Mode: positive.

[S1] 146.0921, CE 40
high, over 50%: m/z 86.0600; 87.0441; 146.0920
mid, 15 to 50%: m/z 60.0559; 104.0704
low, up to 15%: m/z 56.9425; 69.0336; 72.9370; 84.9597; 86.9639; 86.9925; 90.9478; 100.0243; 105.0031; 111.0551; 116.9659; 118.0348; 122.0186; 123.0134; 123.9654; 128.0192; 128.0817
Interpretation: [M+H]+ of C5H11N3O2. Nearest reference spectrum 4-guanidinobutanoic acid, N=C(N)NCCCC(=O)O; the fit is partial, so an isomer is as likely. Compound class: Organic acids and derivatives / Carboxylic acids and derivatives. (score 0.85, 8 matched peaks). RT 98 s.

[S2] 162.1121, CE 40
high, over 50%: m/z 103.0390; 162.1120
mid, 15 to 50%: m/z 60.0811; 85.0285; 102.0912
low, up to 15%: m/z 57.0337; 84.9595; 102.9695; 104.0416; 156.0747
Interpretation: Ion formula C7H16NO3+; adduct and structure open. (p = 1.00). RT 61 s.

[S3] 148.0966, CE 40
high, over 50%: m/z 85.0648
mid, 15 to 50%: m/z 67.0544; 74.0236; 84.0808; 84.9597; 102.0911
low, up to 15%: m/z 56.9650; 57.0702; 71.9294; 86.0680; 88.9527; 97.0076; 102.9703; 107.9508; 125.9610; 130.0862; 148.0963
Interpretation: Ion formula C6H14NO3+; adduct and structure open. Likely class: Carboxylic acids and derivatives. (p = 1.00). RT 60 s.

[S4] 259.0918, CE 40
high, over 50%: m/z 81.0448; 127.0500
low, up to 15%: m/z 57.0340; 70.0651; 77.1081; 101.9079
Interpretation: Ion C10H15N2O6+, likely [M+H]+ of C10H14N2O6; structure open. (p = 0.96). RT 80 s.
Chance of each structure for C10H14N2O6 [M+H]+: Imidazoleacetic acid riboside, O=C(O)Cc1cn(C2OC(CO)C(O)C2O)cn1 35% | O=C(O)Cc1cncn1C1OC(CO)C(O)C1O 5% | other 60%

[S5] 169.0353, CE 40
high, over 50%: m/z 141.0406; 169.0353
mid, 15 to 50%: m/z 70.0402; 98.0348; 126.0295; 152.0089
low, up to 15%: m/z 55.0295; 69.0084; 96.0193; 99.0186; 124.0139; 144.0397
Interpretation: [M+H]+ of Uric acid (C5H4N4O3); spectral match. O=c1[nH]c(=O)c2[nH]c(=O)[nH]c2[nH]1. Belongs to Organoheterocyclic compounds / Imidazopyrimidines. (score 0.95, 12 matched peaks). RT 110 s.

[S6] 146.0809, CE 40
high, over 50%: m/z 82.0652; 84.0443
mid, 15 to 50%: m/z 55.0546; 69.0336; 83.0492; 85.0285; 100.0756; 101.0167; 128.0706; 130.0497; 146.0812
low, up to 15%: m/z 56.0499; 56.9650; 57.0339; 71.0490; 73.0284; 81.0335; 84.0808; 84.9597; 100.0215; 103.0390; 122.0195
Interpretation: Ion formula C6H12NO3+; adduct and structure open. (p = 0.99). RT 50 s.

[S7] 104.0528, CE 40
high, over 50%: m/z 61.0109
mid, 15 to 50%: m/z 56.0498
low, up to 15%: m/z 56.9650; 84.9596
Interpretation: Ion formula C4H10NS+; adduct and structure open. May be an in-source fragment. (p = 1.00). RT 85 s.

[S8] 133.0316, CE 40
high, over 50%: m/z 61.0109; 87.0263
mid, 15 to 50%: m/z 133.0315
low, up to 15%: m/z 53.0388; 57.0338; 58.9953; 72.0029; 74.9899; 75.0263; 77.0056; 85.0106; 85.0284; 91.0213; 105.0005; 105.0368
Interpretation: Ion formula C5H9O2S+; adduct and structure open. Likely class: Lactones. (p = 1.00). RT 85 s.

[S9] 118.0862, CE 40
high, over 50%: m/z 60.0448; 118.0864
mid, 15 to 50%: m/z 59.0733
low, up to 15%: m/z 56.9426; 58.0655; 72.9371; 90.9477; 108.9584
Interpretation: Ion formula C5H12NO2+; adduct and structure open. (p = 0.98). RT 22 s.

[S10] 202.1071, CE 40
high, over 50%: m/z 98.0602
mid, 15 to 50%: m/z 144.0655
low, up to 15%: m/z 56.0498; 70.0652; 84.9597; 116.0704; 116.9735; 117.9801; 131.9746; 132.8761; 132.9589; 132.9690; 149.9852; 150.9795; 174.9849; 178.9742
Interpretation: Ion formula C9H16NO4+; adduct and structure open. Likely class: Carboxylic acids and derivatives. (p = 0.99). RT 90 s.

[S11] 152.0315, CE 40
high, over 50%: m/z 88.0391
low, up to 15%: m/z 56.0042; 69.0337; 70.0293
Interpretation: Ion formula C5H7NNaO3+; adduct and structure open. Another ion of the same compound would help confirm this. (p = 0.98). RT 44 s.

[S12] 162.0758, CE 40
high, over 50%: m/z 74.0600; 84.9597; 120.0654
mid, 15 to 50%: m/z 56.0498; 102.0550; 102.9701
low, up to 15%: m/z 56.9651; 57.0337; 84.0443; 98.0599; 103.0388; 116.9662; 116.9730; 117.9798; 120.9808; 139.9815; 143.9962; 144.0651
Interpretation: Ion C6H12NO4+, likely [M+H]+ of C6H11NO4; structure open. (p = 0.99). RT 105 s.
Chance of each structure for C6H11NO4 [M+H]+: N-acetyl-threonine, CC(=O)NC(C(=O)O)C(C)O 11% | other 89%

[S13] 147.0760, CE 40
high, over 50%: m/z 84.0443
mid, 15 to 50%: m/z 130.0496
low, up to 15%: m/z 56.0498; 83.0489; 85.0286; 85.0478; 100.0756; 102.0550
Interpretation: [M+H]+, C5H10N2O3, NC(=O)CCC(N)C(=O)O, Glutamine [level 2]. (Organic acids and derivatives / Carboxylic acids and derivatives). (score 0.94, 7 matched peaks). RT 48 s.

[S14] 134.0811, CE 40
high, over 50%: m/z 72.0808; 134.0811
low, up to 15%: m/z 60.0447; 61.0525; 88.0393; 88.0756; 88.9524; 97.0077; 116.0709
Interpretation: Ion C5H12NO3+, likely [M+H]+ of C5H11NO3; structure open. (p = 0.87). RT 89 s.

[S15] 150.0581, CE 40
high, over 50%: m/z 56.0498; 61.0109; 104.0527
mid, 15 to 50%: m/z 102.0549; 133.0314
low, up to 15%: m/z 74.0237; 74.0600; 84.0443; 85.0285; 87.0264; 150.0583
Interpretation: Methionine, C5H11NO2S, [M+H]+, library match (level 2). SMILES CSCCC(N)C(=O)O. Class: Organic acids and derivatives / Carboxylic acids and derivatives. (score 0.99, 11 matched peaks). RT 86 s.

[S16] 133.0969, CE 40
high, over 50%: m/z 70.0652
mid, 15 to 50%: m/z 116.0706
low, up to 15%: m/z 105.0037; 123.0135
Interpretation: Ion formula C5H13N2O2+; adduct and structure open. (p = 1.00). RT 40 s.

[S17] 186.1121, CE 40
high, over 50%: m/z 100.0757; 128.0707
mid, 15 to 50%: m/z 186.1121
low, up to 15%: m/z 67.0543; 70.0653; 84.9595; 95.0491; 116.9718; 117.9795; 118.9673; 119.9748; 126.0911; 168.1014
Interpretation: Ion formula C9H16NO3+; adduct and structure open. Likely class: Carboxylic acids and derivatives. (p = 1.00). RT 91 s.

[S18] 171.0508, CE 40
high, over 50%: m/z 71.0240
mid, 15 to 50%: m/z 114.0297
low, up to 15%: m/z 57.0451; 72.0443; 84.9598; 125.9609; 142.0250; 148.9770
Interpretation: Ion C5H7N4O3+, likely [M+H]+ of C5H6N4O3; structure open. (p = 0.86). RT 56 s.

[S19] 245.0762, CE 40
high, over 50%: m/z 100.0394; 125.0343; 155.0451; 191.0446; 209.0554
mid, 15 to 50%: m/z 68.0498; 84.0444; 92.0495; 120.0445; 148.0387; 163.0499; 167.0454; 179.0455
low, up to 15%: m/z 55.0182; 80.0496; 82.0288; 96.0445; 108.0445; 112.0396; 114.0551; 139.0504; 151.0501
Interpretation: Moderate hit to Pseudouridine, OCC1OC(c2cnc(O)nc2O)C(O)C1O; C9H12N2O6 as [M+H]+. The formula is firmer than the structure. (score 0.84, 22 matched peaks). RT 88 s.

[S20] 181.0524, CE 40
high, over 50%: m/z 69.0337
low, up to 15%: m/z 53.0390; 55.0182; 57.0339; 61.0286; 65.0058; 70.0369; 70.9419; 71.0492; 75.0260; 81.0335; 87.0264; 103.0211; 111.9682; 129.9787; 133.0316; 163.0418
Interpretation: Ion formula C6H13O4S+; adduct and structure open. (p = 0.99). RT 67 s.

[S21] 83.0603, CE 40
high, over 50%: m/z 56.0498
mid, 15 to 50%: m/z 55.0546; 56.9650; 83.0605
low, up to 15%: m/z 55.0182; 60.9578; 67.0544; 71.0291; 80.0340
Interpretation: Ion C4H7N2+, likely [M+H]+ of C4H6N2; structure open. (p = 0.94). RT 73 s.
Chance of each structure for C4H6N2 [M+H]+: Fomepizole, Cc1cn[nH]c1 29% | 4-methylimidazole, Cc1cnc[nH]1 6% | other 65%

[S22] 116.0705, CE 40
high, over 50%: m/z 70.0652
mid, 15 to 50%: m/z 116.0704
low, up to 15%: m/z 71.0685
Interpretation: [M+H]+ of C5H9NO2: Proline, O=C(O)C1CCCN1. Likely class: Carboxylic acids and derivatives. (p = 0.92). RT 54 s.
Chance of each structure for C5H9NO2 [M+H]+: Proline, O=C(O)C1CCCN1 92% | other 8%

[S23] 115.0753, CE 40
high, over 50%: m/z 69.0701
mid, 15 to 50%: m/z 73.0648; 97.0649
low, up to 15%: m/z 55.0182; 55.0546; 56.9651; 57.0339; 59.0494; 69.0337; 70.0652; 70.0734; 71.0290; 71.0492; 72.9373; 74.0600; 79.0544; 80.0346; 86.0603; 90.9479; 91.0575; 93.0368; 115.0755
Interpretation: Ion C6H11O2+, likely [M+H]+ of C6H10O2; structure open. Likely class: Lactones. (p = 0.99). RT 7 s.
Chance of each structure for C6H10O2 [M+H]+: 5-Hexanolide, CC1CCCC(=O)O1 8% | Caprolactone, O=C1CCCCCO1 7% | other 85%

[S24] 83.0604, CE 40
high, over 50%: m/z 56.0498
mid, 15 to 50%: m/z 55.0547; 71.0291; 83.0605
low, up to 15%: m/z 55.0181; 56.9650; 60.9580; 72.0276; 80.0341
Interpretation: Ion C4H7N2+, likely [M+H]+ of C4H6N2; structure open. (p = 0.94). RT 110 s.
Chance of each structure for C4H6N2 [M+H]+: Fomepizole, Cc1cn[nH]c1 29% | 4-methylimidazole, Cc1cnc[nH]1 6% | other 65%

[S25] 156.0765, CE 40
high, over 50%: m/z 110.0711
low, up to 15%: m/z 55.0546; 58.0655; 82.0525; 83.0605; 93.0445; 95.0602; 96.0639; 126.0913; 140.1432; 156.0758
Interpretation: [M+H]+ of histidine (C6H9N3O2); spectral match. NC(Cc1c[nH]cn1)C(=O)O. Belongs to Organic acids and derivatives > Carboxylic acids and derivatives. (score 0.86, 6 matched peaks). RT 46 s.

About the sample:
Sample origin: Canis lupus familiaris
MS platform: Thermo Q Exactive Orbitrap
Material: serum
This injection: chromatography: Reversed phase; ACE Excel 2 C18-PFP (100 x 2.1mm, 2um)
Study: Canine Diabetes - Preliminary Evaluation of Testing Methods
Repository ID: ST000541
